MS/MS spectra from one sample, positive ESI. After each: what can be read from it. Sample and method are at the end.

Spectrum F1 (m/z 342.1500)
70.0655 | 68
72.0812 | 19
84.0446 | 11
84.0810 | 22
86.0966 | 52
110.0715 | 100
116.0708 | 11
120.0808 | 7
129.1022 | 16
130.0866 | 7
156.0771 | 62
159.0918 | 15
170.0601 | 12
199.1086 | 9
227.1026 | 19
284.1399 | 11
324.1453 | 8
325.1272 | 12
Formula only (level 4): C11H23N3O9, [M+H]+. tR 0.6 min.
Assigned peaks: 70.0655: C4H8N+ | 72.0812: C4H10N+ | 84.0446: C4H6NO+ | 84.0810: C5H10N+ | 86.0966: C5H12N+ | 110.0715: C5H8N3+ | 116.0708: C5H10NO2+ | 120.0808: C8H10N+ | 130.0866: C6H12NO2+ | 156.0771: C6H10N3O2+ | 159.0918: C10H11N2+ | 199.1086: C9H15N2O3+ | 227.1026: C10H15N2O4+

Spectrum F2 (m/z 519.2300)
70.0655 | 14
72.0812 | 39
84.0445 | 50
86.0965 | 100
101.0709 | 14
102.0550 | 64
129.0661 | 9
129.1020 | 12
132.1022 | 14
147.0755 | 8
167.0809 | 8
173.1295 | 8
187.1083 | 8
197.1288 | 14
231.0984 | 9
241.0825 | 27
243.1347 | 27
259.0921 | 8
Likely formula C21H34N4O11 ([M+H]+, ion C21H35N4O11+). tR 1.0 min.
Assigned peaks: 70.0655: C4H8N+ | 72.0812: C4H10N+ | 84.0445: C4H6NO+ | 86.0965: C5H12N+ | 101.0709: C4H9N2O+ | 102.0550: C4H8NO2+ | 129.0661: C5H9N2O2+ | 132.1022: C6H14NO2+ | 167.0809: C8H11N2O2+ | 173.1295: C8H17N2O2+ | 187.1083: C8H15N2O3+ | 197.1288: C10H17N2O2+ | 231.0984: C9H15N2O5+ | 241.0825: C10H13N2O5+ | 243.1347: C11H19N2O4+ | 259.0921: C10H15N2O6+
Chance of each structure for C21H34N4O11 [M+H]+: CC(C)CC(NC(=O)C(CCC(=O)O)NC(=O)C(CCC(=O)O)NC(=O)C(N)CCC(=O)O)C(=O)O (in silico): 0.09 | CCC(C)C(NC(=O)C(CCC(=O)O)NC(=O)C(CCC(=O)O)NC(=O)C(N)CCC(=O)O)C(=O)O (in silico): 0.06 | not listed: 0.85

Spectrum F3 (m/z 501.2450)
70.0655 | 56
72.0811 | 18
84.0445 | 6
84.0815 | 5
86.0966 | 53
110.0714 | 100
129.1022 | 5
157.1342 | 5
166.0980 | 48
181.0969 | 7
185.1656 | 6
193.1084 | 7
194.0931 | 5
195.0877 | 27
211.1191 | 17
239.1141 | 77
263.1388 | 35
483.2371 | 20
Likely formula C24H32N6O6 ([M+H]+, ion C24H33N6O6+). Likely class: Polypeptides. tR 1.0 min.
Assigned peaks: 70.0655: C4H8N+ | 72.0811: C4H10N+ | 84.0445: C4H6NO+ | 84.0815: C5H10N+ | 86.0966: C5H12N+ | 110.0714: C5H8N3+ | 157.1342: C8H17N2O+ | 166.0980: C8H12N3O+ | 181.0969: C9H13N2O2+ | 185.1656: C10H21N2O+ | 193.1084: C9H13N4O+ | 194.0931: C9H12N3O2+ | 195.0877: C8H11N4O2+ | 211.1191: C9H15N4O2+ | 239.1141: C10H15N4O3+ | 263.1388: C14H19N2O3+ | 483.2371: C24H31N6O5+
Chance of each structure for C24H32N6O6 [M+H]+: CC(O)C(NC(=O)C(N)Cc1cnc[nH]1)C(=O)N1CCCC1C(=O)NC(Cc1ccccc1)C(=O)O (in silico): 0.21 | not listed: 0.79

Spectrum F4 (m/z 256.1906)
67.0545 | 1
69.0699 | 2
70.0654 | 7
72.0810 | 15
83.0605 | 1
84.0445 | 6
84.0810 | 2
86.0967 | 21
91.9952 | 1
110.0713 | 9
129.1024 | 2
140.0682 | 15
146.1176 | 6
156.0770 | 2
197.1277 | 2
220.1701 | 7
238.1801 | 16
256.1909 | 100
Best ion formula, uncertain: C14H26NO3+. tR 2.1 min.
Assigned peaks: 67.0545: C5H7+ | 69.0699: C5H9+ | 70.0654: C4H8N+ | 72.0810: C4H10N+ | 84.0445: C4H6NO+ | 84.0810: C5H10N+ | 86.0967: C5H12N+ | 146.1176: C7H16NO2+ | 220.1701: C14H22NO+ | 238.1801: C14H24NO2+ | 256.1909: precursor

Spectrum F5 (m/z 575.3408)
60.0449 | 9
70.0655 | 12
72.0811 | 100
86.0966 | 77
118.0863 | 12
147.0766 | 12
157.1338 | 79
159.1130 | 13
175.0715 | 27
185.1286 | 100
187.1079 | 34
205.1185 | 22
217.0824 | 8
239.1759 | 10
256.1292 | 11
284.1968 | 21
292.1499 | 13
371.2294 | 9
Likely formula C25H46N6O9 ([M+H]+, ion C25H47N6O9+). Likely class: Polypeptides. tR 2.6 min.
Assigned peaks: 60.0449: C2H6NO+ | 70.0655: C4H8N+ | 72.0811: C4H10N+ | 86.0966: C5H12N+ | 118.0863: C5H12NO2+ | 147.0766: C5H11N2O3+ | 157.1338: C8H17N2O+ | 159.1130: C7H15N2O2+ | 175.0715: C6H11N2O4+ | 185.1286: C9H17N2O2+ | 187.1079: C8H15N2O3+ | 205.1185: C8H17N2O4+ | 217.0824: C8H13N2O5+ | 239.1759: C13H23N2O2+ | 256.1292: C11H18N3O4+ | 284.1968: C14H26N3O3+ | 292.1499: C11H22N3O6+
Chance of each structure for C25H46N6O9 [M+H]+: CC(C)CC(NC(=O)C(C)N)C(=O)NC(C(=O)NC(CO)C(=O)NC(CO)C(=O)NC(C(=O)O)C(C)C)C(C)C (in silico): 0.15 | not listed: 0.85

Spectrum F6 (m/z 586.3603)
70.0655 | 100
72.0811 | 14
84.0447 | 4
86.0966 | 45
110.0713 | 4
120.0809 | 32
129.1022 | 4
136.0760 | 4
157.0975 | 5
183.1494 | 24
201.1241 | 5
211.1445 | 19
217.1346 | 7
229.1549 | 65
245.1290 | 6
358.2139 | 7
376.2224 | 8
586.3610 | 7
Likely formula C31H47N5O6 ([M+H]+, ion C31H48N5O6+). Likely class: Polypeptides. tR 3.8 min.
Assigned peaks: 70.0655: C4H8N+ | 72.0811: C4H10N+ | 84.0447: C4H6NO+ | 86.0966: C5H12N+ | 110.0713: C5H8N3+ | 120.0809: C8H10N+ | 157.0975: C7H13N2O2+ | 183.1494: C10H19N2O+ | 201.1241: C9H17N2O3+ | 211.1445: C11H19N2O2+ | 217.1346: C13H17N2O+ | 229.1549: C11H21N2O3+ | 245.1290: C14H17N2O2+ | 358.2139: C20H28N3O3+ | 376.2224: C20H30N3O4+ | 586.3610: precursor

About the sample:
Species: Mus musculus
Mass spectrometer: Q Exactive
Preparation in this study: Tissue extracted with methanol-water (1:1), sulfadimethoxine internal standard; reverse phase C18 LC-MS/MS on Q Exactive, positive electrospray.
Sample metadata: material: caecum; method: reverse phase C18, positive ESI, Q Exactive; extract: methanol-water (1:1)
Dataset: ABX 3D Mouse Plates 1-16
Repository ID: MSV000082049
